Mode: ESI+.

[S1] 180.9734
strong (>30%): 180.974 [C3H5N2O3S2+ precursor]
medium (5-30%): 99.001 [C3H3N2S+ loss of H2O3S]
weak (<5%): 71.990 [C2H2NS+] 115.970 124.050 136.076 138.986 142.062 158.030 176.040
Interpretation: Likely formula C3H4N2O3S2 ([M+H]+, ion C3H5N2O3S2+). (p = 0.91). RT 3.5 min.
Chance of each structure for C3H4N2O3S2 [M+H]+: 2-amino-1,3-thiazole-4-sulfonic acid, Nc1nc(S(=O)(=O)O)cs1 31%; 2-amino-1,3-thiazole-5-sulfonic acid, Nc1ncc(S(=O)(=O)O)s1 4%; something else 65%

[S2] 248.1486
strong (>30%): 85.028 [C4H5O2+] 248.149 [C11H22NO5+ precursor]
medium (5-30%): 60.081 [C3H10N+] 103.039 [C4H7O3+] 189.076 [C8H13O5+ loss of C3H9N]
weak (<5%): 87.044 105.054 145.050
Interpretation: [M+H]+ of CAR 4:0;O, C11H21NO5; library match, given at the level the spectrum supports. Class: acylcarnitine. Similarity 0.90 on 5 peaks. RT 3.4 min.

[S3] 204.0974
strong (>30%): 132.077 [C4H10N3O2+ loss of C3H4O2] 204.098 [C7H14N3O4+ precursor]
medium (5-30%): 162.076 [C6H12NO4+ loss of CH2N2]
weak (<5%): 60.045 [C2H6NO+] 90.055 [C3H8NO2+]
Interpretation: Likely formula C7H13N3O4 ([M+H]+, ion C7H14N3O4+). Class: Carboxylic acids and derivatives. (p = 0.94). RT 3.5 min.
Chance of each structure for C7H13N3O4 [M+H]+: 2-[2-[carbamimidoyl(methyl)amino]acetyl]oxypropanoic acid, CC(OC(=O)CN(C)C(=N)N)C(=O)O 45%; [2-[carbamimidoyl(methyl)amino]acetyl] 2-hydroxypropanoate, CC(O)C(=O)OC(=O)CN(C)C(=N)N 4%; something else 51%

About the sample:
Source: Homo sapiens
Method: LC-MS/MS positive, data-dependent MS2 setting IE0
Material: cord serum
Study: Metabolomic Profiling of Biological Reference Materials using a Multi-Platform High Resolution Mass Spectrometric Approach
